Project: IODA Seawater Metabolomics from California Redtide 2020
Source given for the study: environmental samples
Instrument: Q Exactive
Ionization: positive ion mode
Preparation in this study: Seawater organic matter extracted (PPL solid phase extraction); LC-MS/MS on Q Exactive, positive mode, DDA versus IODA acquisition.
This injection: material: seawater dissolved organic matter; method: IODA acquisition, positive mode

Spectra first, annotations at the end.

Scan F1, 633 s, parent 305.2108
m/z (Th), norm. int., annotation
79.055, 33, C6H7+
81.071, 54, C6H9+
85.102, 36, C6H13+
89.060, 100, 
91.055, 48, C7H7+
93.070, 47, C7H9+
95.086, 40, C7H11+
105.070, 40, C8H9+
107.086, 35, C8H11+
109.065, 42, C7H9O+
117.070, 34, C9H9+
119.086, 55, C9H11+
131.086, 40, C10H11+
133.101, 34, 
137.096, 32, C9H13O+
145.101, 36, 
147.117, 34, C11H15+
151.097, 34, 
157.101, 41, C12H13+
159.117, 35, C12H15+
273.185, 59, C18H25O2+
305.211, 46, C19H29O3+ precursor
Scan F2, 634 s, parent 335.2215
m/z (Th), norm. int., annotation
79.055, 4, C6H7+
81.070, 6, C6H9+
93.070, 7, C7H9+
95.086, 5, C7H11+
107.086, 8, C8H11+
109.065, 5, C7H9O+
109.101, 5, C8H13+
111.081, 5, C7H11O+
121.101, 4, 
135.080, 5, C9H11O+
135.117, 14, C10H15+
137.096, 5, C9H13O+
149.096, 8, C10H13O+
153.127, 5, C10H17O+
163.075, 39, C10H11O2+
175.112, 10, C12H15O+
217.143, 7, C11H21O4+
261.185, 100, C17H25O2+
289.217, 7, C19H29O2+
317.211, 48, C20H29O3+
317.247, 5, 
335.221, 7, C20H31O4+ precursor
Scan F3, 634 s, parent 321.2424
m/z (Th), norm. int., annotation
81.071, 8, C6H9+
93.070, 7, C7H9+
95.086, 7, C7H11+
105.070, 5, C8H9+
107.086, 9, C8H11+
109.102, 11, C8H13+
119.086, 7, C9H11+
121.101, 8, 
123.081, 4, C8H11O+
133.101, 8, 
135.117, 12, C10H15+
137.096, 4, C9H13O+
145.101, 6, 
147.117, 10, C11H15+
149.096, 7, C10H13O+
151.112, 11, C10H15O+
161.133, 5, C12H17+
163.112, 15, C11H15O+
175.148, 5, C13H19+
275.237, 27, C19H31O+
303.232, 100, C20H31O2+
321.242, 11, C20H33O3+ precursor
Scan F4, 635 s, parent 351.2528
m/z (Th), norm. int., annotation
79.055, 20, C6H7+
81.070, 38, C6H9+
91.055, 22, C7H7+
93.070, 26, C7H9+
95.086, 31, C7H11+
105.070, 21, C8H9+
107.086, 34, C8H11+
109.065, 18, C7H9O+
109.102, 37, C8H13+
119.086, 26, C9H11+
121.101, 36, 
123.081, 18, C8H11O+
123.117, 19, C9H15+
131.086, 19, C10H11+
133.101, 38, 
137.096, 17, C9H13O+
149.096, 41, C10H13O+
151.112, 35, C10H15O+
171.117, 20, C13H15+
181.122, 18, C11H17O2+
319.227, 100, C20H31O3+
351.252, 32, C21H35O4+ precursor
Scan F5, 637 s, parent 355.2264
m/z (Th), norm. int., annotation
79.055, 34, C6H7+
81.070, 22, C6H9+
91.055, 54, C7H7+
93.070, 44, C7H9+
105.070, 66, C8H9+
107.086, 22, C8H11+
117.070, 33, C9H9+
119.086, 59, C9H11+
129.070, 39, C10H9+
131.086, 52, C10H11+
133.065, 20, C9H9O+
133.101, 100, 
143.086, 24, C11H11+
145.101, 29, 
147.080, 20, C10H11O+
147.117, 64, C11H15+
149.096, 20, C10H13O+
157.101, 44, C12H13+
161.096, 32, C11H13O+
169.101, 17, C13H13+
173.096, 22, C12H13O+
175.112, 100, C12H15O+
Scan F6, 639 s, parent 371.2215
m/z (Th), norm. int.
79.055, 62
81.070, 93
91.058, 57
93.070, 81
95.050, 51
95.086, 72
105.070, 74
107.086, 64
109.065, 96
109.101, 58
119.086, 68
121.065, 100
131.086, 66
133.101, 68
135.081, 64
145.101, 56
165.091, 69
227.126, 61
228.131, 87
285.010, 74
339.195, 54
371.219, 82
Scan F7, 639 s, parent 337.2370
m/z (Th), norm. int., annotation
81.070, 5, C6H9+
93.070, 5, C7H9+
95.086, 5, C7H11+
107.086, 5, C8H11+
109.065, 5, C7H9O+
109.102, 5, C8H13+
135.117, 8, C10H15+
151.112, 6, C10H15O+
165.091, 21, C10H13O2+
177.127, 6, C12H17O+
263.201, 100, C17H27O2+
319.227, 29, C20H31O3+
337.236, 8, C20H33O4+ precursor
Scan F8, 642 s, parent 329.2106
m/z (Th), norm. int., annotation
79.055, 65, C6H7+
81.070, 68, C6H9+
91.055, 68, C7H7+
93.070, 68, C7H9+
95.086, 42, C7H11+
101.060, 47, C5H9O2+
105.070, 68, C8H9+
107.050, 42, C7H7O+
107.086, 55, C8H11+
109.065, 52, C7H9O+
117.070, 48, C9H9+
119.086, 58, C9H11+
129.018, 63, 
129.070, 47, C10H9+
131.086, 75, C10H11+
143.086, 52, C11H11+
145.101, 48, 
149.096, 86, C10H13O+
187.112, 54, C13H15O+
213.127, 59, C15H17O+
297.185, 87, C20H25O2+
329.211, 100, C21H29O3+ precursor
Scan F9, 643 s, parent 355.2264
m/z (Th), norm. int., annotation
79.055, 71, C6H7+
81.070, 56, C6H9+
91.055, 99, C7H7+
93.070, 89, C7H9+
105.070, 97, C8H9+
107.086, 44, C8H11+
117.070, 60, C9H9+
119.086, 73, C9H11+
129.070, 74, C10H9+
131.086, 81, C10H11+
133.065, 46, C9H9O+
133.101, 100, 
135.080, 59, C9H11O+
143.085, 54, C11H11+
145.101, 53, 
147.117, 66, C11H15+
157.101, 67, C12H13+
169.101, 44, C13H13+
175.015, 71, 
175.112, 80, C12H15O+
213.127, 45, C15H17O+
323.200, 58, C22H27O2+
Scan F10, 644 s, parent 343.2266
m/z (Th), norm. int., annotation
79.055, 61, C6H7+
81.070, 83, C6H9+
91.055, 96, C7H7+
93.070, 87, C7H9+
95.086, 59, C7H11+
101.060, 58, C5H9O2+
105.070, 82, C8H9+
107.086, 65, C8H11+
109.065, 72, C7H9O+
117.070, 59, C9H9+
119.086, 72, C9H11+
121.101, 64, 
131.086, 87, C10H11+
143.086, 59, C11H11+
145.101, 57, 
149.060, 69, 
149.096, 69, C10H13O+
157.101, 56, C12H13+
189.127, 60, C13H17O+
311.164, 59, 
325.216, 54, 
343.227, 100, C22H31O3+ precursor
Scan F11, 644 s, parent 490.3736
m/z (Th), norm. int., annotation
104.107, 100, C5H14NO+
132.102, 19, C6H14NO2+
490.374, 94, C26H52NO7+ precursor
Scan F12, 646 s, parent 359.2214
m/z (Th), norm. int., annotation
79.055, 15, C6H7+
81.071, 21, C6H9+
91.055, 22, C7H7+
93.070, 17, C7H9+
95.086, 18, C7H11+
105.070, 20, C8H9+
107.086, 23, C8H11+
109.065, 100, C7H9O+
117.070, 14, C9H9+
119.086, 16, C9H11+
121.065, 14, C8H9O+
121.101, 14, 
131.086, 18, C10H11+
133.101, 13, 
135.080, 20, C9H11O+
145.102, 15, 
149.096, 15, C10H13O+
157.101, 14, C12H13+
159.081, 13, C11H11O+
191.106, 12, C12H15O2+
327.195, 14, C21H27O3+
359.220, 42, C22H31O4+ precursor
Scan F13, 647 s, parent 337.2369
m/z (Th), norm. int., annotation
81.070, 9, C6H9+
89.060, 8, 
93.070, 6, C7H9+
95.050, 4, C6H7O+
95.086, 9, C7H11+
105.070, 5, C8H9+
107.086, 5, C8H11+
109.065, 6, C7H9O+
109.101, 8, C8H13+
119.086, 5, C9H11+
121.101, 7, 
123.081, 4, C8H11O+
133.101, 5, 
135.117, 6, C10H15+
149.096, 5, C10H13O+
151.096, 7, C6H15O4+
165.091, 10, C10H13O2+
221.154, 100, C14H21O2+
263.201, 44, C17H27O2+
305.213, 6, 
319.228, 14, C20H31O3+
337.236, 11, C20H33O4+ precursor
Scan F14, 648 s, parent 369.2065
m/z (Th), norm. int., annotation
79.055, 45, C6H7+
81.070, 79, C6H9+
91.055, 48, C7H7+
93.070, 56, C7H9+
95.050, 36, C6H7O+
95.086, 55, C7H11+
105.070, 47, C8H9+
107.049, 49, C7H7O+
107.086, 48, C8H11+
109.065, 100, C7H9O+
109.101, 50, C8H13+
119.086, 42, C9H11+
121.101, 40, 
131.085, 35, C10H11+
133.101, 42, 
135.080, 38, C9H11O+
145.101, 35, 
147.080, 38, C10H11O+
149.060, 87, C9H9O2+
175.016, 41, 
337.179, 45, C22H25O3+
369.205, 65, C23H29O4+ precursor
Scan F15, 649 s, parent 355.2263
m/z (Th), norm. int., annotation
79.055, 68, C6H7+
81.070, 59, C6H9+
91.055, 78, C7H7+
93.070, 83, C7H9+
95.086, 54, C7H11+
105.070, 100, C8H9+
107.086, 46, C8H11+
109.065, 49, C7H9O+
117.070, 72, C9H9+
119.086, 79, C9H11+
129.070, 61, C10H9+
131.086, 84, C10H11+
133.065, 46, C9H9O+
133.101, 95, 
135.080, 50, C9H11O+
143.086, 48, C11H11+
145.101, 55, 
147.117, 71, C11H15+
157.101, 67, C12H13+
175.112, 90, C12H15O+
323.200, 50, C22H27O2+
355.227, 50, C23H31O3+ precursor
Scan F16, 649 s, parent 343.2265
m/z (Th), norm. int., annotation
79.055, 39, C6H7+
81.070, 57, C6H9+
91.055, 54, C7H7+
93.070, 53, C7H9+
95.086, 43, C7H11+
105.070, 68, C8H9+
107.086, 53, C8H11+
109.065, 44, C7H9O+
117.070, 67, C9H9+
119.086, 49, C9H11+
129.070, 37, C10H9+
131.086, 58, C10H11+
133.101, 35, 
135.081, 43, C9H11O+
143.086, 48, C11H11+
145.101, 79, 
157.101, 37, C12H13+
159.117, 40, C12H15+
169.101, 39, C13H13+
187.111, 37, C13H15O+
325.216, 44, C22H29O2+
343.227, 100, C22H31O3+ precursor
Scan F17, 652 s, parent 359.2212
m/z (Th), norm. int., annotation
79.055, 30, C6H7+
81.071, 39, C6H9+
90.055, 89, 
91.054, 26, C7H7+
93.070, 42, C7H9+
95.086, 40, C7H11+
105.070, 31, C8H9+
107.049, 37, C7H7O+
107.086, 41, C8H11+
109.065, 58, C7H9O+
109.102, 56, C8H13+
119.086, 29, C9H11+
121.065, 32, C8H9O+
121.102, 37, 
131.086, 27, C10H11+
133.101, 28, 
137.096, 67, C9H13O+
149.096, 69, C10H13O+
163.112, 100, C11H15O+
205.121, 25, 
299.201, 28, C20H27O2+
359.221, 85, C22H31O4+ precursor
Scan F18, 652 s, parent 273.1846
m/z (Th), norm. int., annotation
81.070, 11, C6H9+
85.029, 12, C4H5O2+
93.070, 8, C7H9+
95.050, 8, C6H7O+
95.086, 7, C7H11+
105.070, 18, C8H9+
107.086, 9, C8H11+
109.065, 12, C7H9O+
119.086, 16, C9H11+
125.060, 9, C7H9O2+
133.101, 14, 
135.117, 9, C10H15+
143.086, 7, C11H11+
145.101, 10, 
149.060, 10, C9H9O2+
151.075, 12, C9H11O2+
157.101, 8, C12H13+
171.117, 9, C13H15+
175.148, 10, C13H19+
213.163, 11, C16H21+
255.175, 10, C18H23O+
273.185, 100, C18H25O2+ precursor
Scan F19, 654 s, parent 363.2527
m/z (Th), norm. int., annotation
81.071, 8, C6H9+
93.070, 5, C7H9+
95.086, 8, C7H11+
107.086, 5, C8H11+
109.065, 5, C7H9O+
109.102, 4, C8H13+
121.102, 4, 
133.101, 5, 
135.081, 4, C9H11O+
149.096, 12, C10H13O+
163.075, 25, C10H11O2+
163.148, 5, C12H19+
175.112, 14, C12H15O+
245.175, 5, C13H25O4+
251.047, 10, 
289.216, 100, C19H29O2+
317.247, 5, C21H33O2+
345.242, 30, C22H33O3+
363.249, 5, C22H35O4+ precursor
Scan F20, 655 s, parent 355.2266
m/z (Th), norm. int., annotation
79.055, 60, C6H7+
81.070, 100, C6H9+
91.055, 62, C7H7+
93.070, 85, C7H9+
95.086, 90, C7H11+
105.070, 96, C8H9+
107.050, 59, C7H7O+
107.086, 51, C8H11+
109.065, 71, C7H9O+
109.102, 47, C8H13+
115.039, 43, C5H7O3+
117.070, 63, C9H9+
119.086, 76, C9H11+
121.065, 44, C8H9O+
121.101, 47, 
129.070, 63, C10H9+
131.086, 76, C10H11+
133.101, 63, 
143.086, 61, C11H11+
145.101, 59, 
149.096, 51, C10H13O+
355.229, 78, C23H31O3+ precursor

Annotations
F1 (305.2108): The ion is C19H29O3+.
F2 (335.2215): The ion is C20H31O4+.
F3 (321.2424): Ion C20H33O3+, likely [M+H]+ of C20H32O3; structure open.
Ranked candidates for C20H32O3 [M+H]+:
  12,15-Epoxy-13,14-dimethyloctadeca-12,14,16-trienoic acid, CC=Cc1oc(CCCCCCCCCCC(=O)O)c(C)c1C, p=0.35
  6-Oxocativic acid, CC1=CC(=O)C2C(C)(C)CCCC2(C)C1CCC(C)CC(=O)O, p=0.06
  none of these, p=0.59
F4 (351.2528): Ion C21H35O4+, likely [M+H]+ of C21H34O4; structure open.
F5 (355.2264): The ion is C23H31O3+.
F6 (371.2215): Not annotated.
F7 (337.2370): The ion is C20H33O4+.
F8 (329.2106): The ion is C21H29O3+.
F9 (355.2264): The ion is C23H31O3+.
F10 (343.2266): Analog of dydrogesterone (CC(=O)C1CCC2C3C=CC4=CC(=O)CCC4(C)C3CCC12C); mass difference +30.0106, +CH2O. So [M+H]+ of C22H30O3. The link is tentative.
F11 (490.3736): The ion is C26H52NO7+.
F12 (359.2214): Ion C22H31O4+, likely [M+H]+ of C22H30O4; structure open.
Ranked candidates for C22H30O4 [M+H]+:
  Canrenoic acid, CC12CCC(=O)C=C1C=CC1C2CCC2(C)C1CCC2(O)CCC(=O)O, p=0.23
  13-epi-13-J4-NeuroP, CCC1C(=O)C=CC1C=CC(O)CC=CCC=CCC=CCCC(=O)O, p=0.04
  none of these, p=0.73
F13 (337.2369): The ion is C20H33O4+.
F14 (369.2065): The ion is C23H29O4+.
F15 (355.2263): The ion is C23H31O3+.
F16 (343.2265): The ion is C22H31O3+.
F17 (359.2212): The ion is C22H31O4+.
F18 (273.1846): The ion is C18H25O2+.
F19 (363.2527): The ion is C22H35O4+.
F20 (355.2266): The ion is C23H31O3+.
